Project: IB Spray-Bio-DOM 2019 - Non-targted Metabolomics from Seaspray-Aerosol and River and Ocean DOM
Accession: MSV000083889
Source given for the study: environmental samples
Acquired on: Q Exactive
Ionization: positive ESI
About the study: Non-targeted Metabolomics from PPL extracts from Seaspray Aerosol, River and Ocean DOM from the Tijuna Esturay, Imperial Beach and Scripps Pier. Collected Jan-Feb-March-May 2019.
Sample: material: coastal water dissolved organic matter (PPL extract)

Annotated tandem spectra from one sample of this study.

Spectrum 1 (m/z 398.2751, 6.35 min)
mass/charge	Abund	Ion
131.0705	100	C6H11O3+
117.0548	30	C5H9O3+
103.0755	14	C5H11O2+
115.0755	9	C6H11O2+
117.0911	8	C6H13O2+
189.1121	4
381.2480	4
175.1333	3
363.1424	3
381.1519	3
Interpretation: C18H40NO8+; most likely C18H36O8 as [M+NH4]+. No structure assigned. Likely class: Organooxygen compounds. Confidence 0.94.
Chance of each structure for C18H36O8 [M+NH4]+: CC(O)COC(C)COC(C)COC(C)COC(C)COC(C)C(=O)O (in silico) 14% | CC(O)COC(C)COC(C)COC(C)C(=O)OC(C)COC(C)CO 5% | other 81%

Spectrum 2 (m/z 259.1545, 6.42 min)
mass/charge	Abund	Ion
125.0963	100	C8H13O+
97.1014	68	C7H13+
189.1124	41	C9H17O4+
259.1542	40	C13H23O5+ precursor
203.1280	39	C10H19O4+
107.0857	28	C8H11+
135.0806	19	C9H11O+
153.0913	17	C9H13O2+
83.0858	17	C6H11+
79.0545	12	C6H7+
Interpretation: Composition C13H23O5+; not identified further. Confidence 1.00.

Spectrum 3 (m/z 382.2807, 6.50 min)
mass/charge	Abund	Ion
115.0755	100	C6H11O2+
97.0649	19	C6H9O+
133.0861	12	C6H13O3+
133.1013	10	C10H13+
117.0911	9	C6H13O2+
151.0755	7	C9H11O2+
347.1866	7
365.1603	6
347.1494	6
89.0598	6	C4H9O2+
Interpretation: C18H40NO7+; most likely C18H36O7 as [M+NH4]+. No structure assigned. Confidence 0.92.

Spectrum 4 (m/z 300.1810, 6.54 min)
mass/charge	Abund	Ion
283.1542	100	C15H23O5+
155.1068	72	C9H15O2+
265.1437	39	C15H21O4+
223.1331	34	C13H19O3+
225.1124	24	C12H17O4+
181.0861	21	C10H13O3+
113.0961	19	C7H13O+
181.1222	10	C11H17O2+
207.1018	9	C12H15O3+
113.0598	9	C6H9O2+
Interpretation: C15H26NO5+; most likely C15H22O5 as [M+NH4]+. No structure assigned. Confidence 0.97.

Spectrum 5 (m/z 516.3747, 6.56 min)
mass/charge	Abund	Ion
117.0911	100	C6H13O2+
117.0547	62	C5H9O3+
133.0860	50	C6H13O3+
175.1331	41	C9H19O3+
89.0598	28	C4H9O2+
115.0755	25	C6H11O2+
75.0444	17	C3H7O2+
191.1279	14	C9H19O4+
233.1750	12	C12H25O4+
173.1174	12	C9H17O3+
Interpretation: C24H54NO10+; most likely C24H50O10 as [M+NH4]+. No structure assigned. Likely class: Organooxygen compounds. Confidence 0.96.

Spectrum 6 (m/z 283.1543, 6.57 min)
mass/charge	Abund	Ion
223.1323	100	C13H19O3+
125.0962	97	C8H13O+
205.1225	94	C13H17O2+
147.0807	79	C10H11O+
181.0863	79	C10H13O3+
107.0856	79	C8H11+
265.1437	75	C15H21O4+
219.1381	75	C14H19O2+
247.1327	74	C15H19O3+
191.1064	70	C12H15O2+
Interpretation: Composition C15H23O5+; not identified further. Confidence 1.00. Possibly an in-source product of 4.

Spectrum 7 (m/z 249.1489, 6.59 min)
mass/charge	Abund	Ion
249.1486	100	C15H21O3+ precursor
83.0857	35	C6H11+
109.0285	32	C6H5O2+
129.0911	31	C7H13O2+
231.1381	29	C15H19O2+
143.1068	20	C8H15O2+
193.0861	19	C11H13O3+
213.1276	17	C15H17O+
175.0755	16	C11H11O2+
189.0911	16	C12H13O2+
Interpretation: Composition C15H21O3+; not identified further. Confidence 1.00.

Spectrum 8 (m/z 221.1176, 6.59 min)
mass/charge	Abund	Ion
161.0962	100	C11H13O+
203.1068	54	C13H15O2+
165.0548	53	C9H9O3+
85.0286	35	C4H5O2+
221.1171	27	C13H17O3+ precursor
137.0962	24	C9H13O+
163.0755	14	C10H11O2+
83.0493	14	C5H7O+
161.0601	14	C10H9O2+
189.0547	13
Interpretation: Composition C13H17O3+; not identified further. Confidence 1.00.

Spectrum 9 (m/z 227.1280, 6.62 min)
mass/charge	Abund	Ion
169.0860	100	C9H13O3+
123.0805	96	C8H11O+
109.0649	82	C7H9O+
121.1013	79	C9H13+
139.1118	37	C9H15O+
149.0962	34	C10H13O+
111.0441	28	C6H7O2+
163.1118	23	C11H15O+
227.1273	19	C12H19O4+ precursor
81.0701	18	C6H9+
Interpretation: C12H19O4+; most likely C12H18O4 as [M+H]+. No structure assigned. Confidence 0.85.

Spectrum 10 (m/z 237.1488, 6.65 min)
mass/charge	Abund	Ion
237.1486	100	C14H21O3+ precursor
159.1169	23	C12H15+
181.0859	13	C10H13O3+
219.1380	9	C14H19O2+
163.0754	8	C10H11O2+
177.1274	8	C12H17O+
135.0805	5	C9H11O+
121.0648	5	C8H9O+
137.0598	5	C8H9O2+
109.0648	4	C7H9O+
Interpretation: C14H21O3+; most likely C14H20O3 as [M+H]+. No structure assigned. Confidence 0.90.

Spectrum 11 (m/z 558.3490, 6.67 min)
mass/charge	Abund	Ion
215.1281	100	C11H19O4+
117.0547	24	C5H9O3+
89.0598	16	C4H9O2+
259.1543	15	C13H23O5+
303.1805	11	C15H27O6+
133.0860	8	C6H13O3+
523.3118	6	C25H47O11+
347.2069	6
125.0962	6	C8H13O+
183.0655	5	C9H11O4+
Interpretation: C25H52NO12+; most likely C25H48O12 as [M+NH4]+. No structure assigned. Confidence 0.98.
Chance of each structure for C25H48O12 [M+NH4]+: O=C(O)CCCCCCCC(=O)OCCOCCOCCOCCOCCOCCOCCOCCO (in silico) 13% | O=C(CCCCCCCC(=O)OCCOCCOCCOCCO)OCCOCCOCCOCCO (in silico) 9% | other 78%

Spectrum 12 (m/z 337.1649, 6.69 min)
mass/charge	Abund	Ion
337.1645	100	C18H25O6+ precursor
319.1546	86	C18H23O5+
145.0862	79	C7H13O3+
273.1489	77	C17H21O3+
291.1598	51	C17H23O4+
259.1341	49	C16H19O3+
231.1382	47	C15H19O2+
301.1438	47	C18H21O4+
87.0443	44	C4H7O2+
245.1539	42	C16H21O2+
Interpretation: Composition C18H25O6+; not identified further. Confidence 1.00.

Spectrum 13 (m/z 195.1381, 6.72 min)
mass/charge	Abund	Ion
137.0963	100	C9H13O+
121.1013	83	C9H13+
195.1382	38	C12H19O2+ precursor
177.1276	33	C12H17O+
149.1327	25	C11H17+
107.0856	22	C8H11+
135.1169	21	C10H15+
119.0857	20	C9H11+
93.0700	18	C7H9+
111.0806	14	C7H11O+
Interpretation: Composition C12H19O2+; not identified further. Confidence 1.00.

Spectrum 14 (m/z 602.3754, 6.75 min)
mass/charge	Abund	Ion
215.1282	100	C11H19O4+
117.0547	20	C5H9O3+
259.1544	17	C13H23O5+
89.0599	17	C4H9O2+
303.1805	12	C15H27O6+
133.0861	11	C6H13O3+
125.0962	6	C8H13O+
347.2065	5
97.1013	5	C7H13+
183.0655	4	C9H11O4+
Interpretation: C27H56NO13+; most likely C27H52O13 as [M+NH4]+. No structure assigned. Confidence 0.97.
Chance of each structure for C27H52O13 [M+NH4]+: O=C(O)CCCCCCCC(=O)OCCOCCOCCOCCOCCOCCOCCOCCOCCO (in silico) 15% | O=C(CCCCCCCC(=O)OCCOCCOCCOCCOCCO)OCCOCCOCCOCCO (in silico) 7% | other 78%

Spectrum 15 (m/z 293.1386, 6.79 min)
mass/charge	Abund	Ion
275.1281	100	C16H19O4+
221.0812	87	C12H13O4+
233.0812	65	C13H13O4+
293.1384	36	C16H21O5+ precursor
257.1175	30	C16H17O3+
215.0707	19	C13H11O3+
205.0862	16	C12H13O3+
247.1332	10	C15H19O3+
229.1226	9	C15H17O2+
203.0702	9	C12H11O3+
Interpretation: C16H21O5+; most likely C16H20O5 as [M+H]+. No structure assigned. Confidence 0.79.

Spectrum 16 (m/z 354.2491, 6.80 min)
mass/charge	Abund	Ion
145.0861	100	C7H13O3+
131.0704	14	C6H11O3+
87.0442	10	C4H7O2+
337.2225	4	C16H33O7+
117.0547	3
117.0911	2
203.1276	2
Interpretation: C16H36NO7+; most likely C16H32O7 as [M+NH4]+. No structure assigned. Confidence 0.85.

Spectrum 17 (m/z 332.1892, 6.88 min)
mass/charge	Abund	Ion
248.1320	100	C11H22NO3S+
169.1048	37	C10H17S+
202.1262	37	C10H20NOS+
198.1493	25	C11H20NO2+
184.1156	25	C10H18NS+
167.0891	18	C10H15S+
332.1882	17	C16H30NO4S+ precursor
296.1692	14	C16H26NO2S+
258.0011	13
160.9735	11
Interpretation: C16H30NO4S+; most likely C16H29NO4S as [M+H]+. No structure assigned. Confidence 0.89.

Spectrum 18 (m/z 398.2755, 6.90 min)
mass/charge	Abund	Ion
131.0704	100	C6H11O3+
145.0861	19	C7H13O3+
117.0548	15	C5H9O3+
117.0911	9	C6H13O2+
175.0969	9	C8H15O4+
87.0442	6	C4H7O2+
363.1812	4
363.1431	3
127.0755	3
317.1751	3
Interpretation: C18H40NO8+; most likely C18H36O8 as [M+NH4]+. No structure assigned. Confidence 0.95.

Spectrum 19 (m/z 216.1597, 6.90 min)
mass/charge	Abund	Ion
170.1177	100	C9H16NO2+
86.0966	85	C5H12N+
128.1071	75	C7H14NO+ from *CN(CCCC)C(C)=O
174.1490	12	C9H20NO2+
216.1594	3	C11H22NO3+ precursor
Interpretation: Best structure, with high confidence: Ethyl 3-(N-butylacetamido)propionate, CCCCN(CCC(=O)OCC)C(C)=O (C11H21NO3, [M+H]+). Likely class: Carboxylic acids and derivatives. Confidence 0.96.
Chance of each structure for C11H21NO3 [M+H]+: Ethyl 3-(N-butylacetamido)propionate, CCCCN(CCC(=O)OCC)C(C)=O 96% | other 4%

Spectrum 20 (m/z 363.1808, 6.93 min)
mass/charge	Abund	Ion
363.1811	100	C20H27O6+ precursor
345.1705	76	C20H25O5+
299.1648	55	C19H23O3+
327.1597	45	C20H23O4+
317.1758	43	C19H25O4+
285.1490	41	C18H21O3+
257.1542	41	C17H21O2+
271.1696	36	C18H23O2+
119.0857	34	C9H11+
157.1013	31	C12H13+
Interpretation: C20H27O6+; most likely C20H26O6 as [M+H]+. No structure assigned. Confidence 0.92.

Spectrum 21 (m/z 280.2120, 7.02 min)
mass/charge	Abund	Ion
117.0548	100	C5H9O3+
129.0912	78	C7H13O2+
219.1748	43
89.0599	35	C4H9O2+
234.1509	20
125.0962	20	C8H13O+
262.1818	19
248.1307	18
98.9843	18
262.1495	18
Interpretation: C13H30NO5+; most likely C13H26O5 as [M+NH4]+. No structure assigned. Confidence 0.92.

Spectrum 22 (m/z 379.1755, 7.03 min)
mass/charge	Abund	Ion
379.1736	100	C20H27O7+ precursor
361.1650	92	C20H25O6+
315.1596	85	C19H23O4+
255.1387	66	C17H19O2+
301.1441	61	C18H21O4+
333.1702	58	C19H25O5+
283.1334	57	C18H19O3+
95.0857	57	C7H11+
343.1544	57	C20H23O5+
269.1540	56	C18H21O2+
Interpretation: C20H27O7+; most likely C20H26O7 as [M+H]+. No structure assigned. Confidence 0.84.

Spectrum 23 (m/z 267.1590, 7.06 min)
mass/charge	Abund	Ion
249.1490	100	C15H21O3+
267.1594	96	C15H23O4+ precursor
189.1277	69	C13H17O+
193.0862	65	C11H13O3+
231.1383	57	C15H19O2+
119.0858	54	C9H11+
175.1121	52	C12H15O+
151.0756	49	C9H11O2+
147.0807	47	C10H11O+
207.1380	45	C13H19O2+
Interpretation: Composition C15H23O4+; not identified further. Confidence 1.00.

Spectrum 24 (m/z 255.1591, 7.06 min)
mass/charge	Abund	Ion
191.1068	100	C12H15O2+
163.1120	92	C11H15O+
195.1381	40	C12H19O2+
149.0963	36	C10H13O+
121.1013	32	C9H13+
145.1013	29	C11H13+
131.0857	21	C10H11+
135.1169	21	C10H15+
181.1225	20	C11H17O2+
223.1331	15	C13H19O3+
Interpretation: Composition C14H23O4+; not identified further. Confidence 1.00.

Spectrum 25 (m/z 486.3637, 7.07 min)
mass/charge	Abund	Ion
131.0704	100	C6H11O3+
117.0911	92	C6H13O2+
103.0755	92	C5H11O2+
117.0548	84	C5H9O3+
175.1331	44	C9H19O3+
161.1175	36	C8H17O3+
145.0860	27	C7H13O3+
115.0755	23	C6H11O2+
233.1753	15	C12H25O4+
101.0599	12	C5H9O2+
Interpretation: C23H52NO9+; most likely C23H48O9 as [M+NH4]+. No structure assigned. Confidence 0.90.

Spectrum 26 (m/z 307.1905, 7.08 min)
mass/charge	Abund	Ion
151.0756	100	C9H11O2+
207.1382	50	C13H19O2+
307.1907	34	C18H27O4+ precursor
189.1276	28	C13H17O+
123.0806	15	C8H11O+
289.1800	13	C18H25O3+
109.0649	10	C7H9O+
289.1440	10
249.1489	9	C15H21O3+
231.1383	8	C15H19O2+
Interpretation: Composition C18H27O4+; not identified further. Confidence 1.00.

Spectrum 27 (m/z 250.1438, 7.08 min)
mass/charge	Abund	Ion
250.1441	100	C14H20NO3+ precursor
190.1227	34	C12H16NO+
97.0649	16	C6H9O+
162.0913	8	C10H12NO+
162.1277	7	C11H16N+
134.0965	7	C9H12N+
191.1305	6	C12H17NO+•
172.1118	4	C12H14N+
232.1365	3
176.1055	2
Interpretation: Composition C14H20NO3+; not identified further. Confidence 1.00.

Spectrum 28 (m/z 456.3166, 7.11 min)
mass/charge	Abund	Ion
131.0705	100	C6H11O3+
103.0755	14	C5H11O2+
117.0912	12	C6H13O2+
117.0548	7	C5H9O3+
189.1123	5	C9H17O4+
175.1331	5	C9H19O3+
115.0755	3
439.2894	2
Interpretation: C21H46NO9+; most likely C21H42O9 as [M+NH4]+. No structure assigned. Confidence 0.91.

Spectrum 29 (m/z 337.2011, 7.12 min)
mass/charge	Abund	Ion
235.1332	100	C14H19O3+
337.2012	93	C19H29O5+ precursor
97.0285	35	C5H5O2+
151.0755	33	C9H11O2+
207.1382	18	C13H19O2+
189.1276	12	C13H17O+
305.1751	10	C18H25O4+
129.0547	8	C6H9O3+
175.1119	8	C12H15O+
319.1909	7	C19H27O4+
Interpretation: Composition C19H29O5+; not identified further. Confidence 1.00.

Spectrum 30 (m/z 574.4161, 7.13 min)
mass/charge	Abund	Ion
131.0704	100	C6H11O3+
133.0860	71	C6H13O3+
117.0911	52	C6H13O2+
89.0599	44	C4H9O2+
115.0755	33	C6H11O2+
117.0548	33	C5H9O3+
191.1281	26	C9H19O4+
103.0755	26	C5H11O2+
75.0444	25	C3H7O2+
173.1174	22	C9H17O3+
Interpretation: C27H60NO11+; most likely C27H56O11 as [M+NH4]+. No structure assigned. Confidence 0.94.
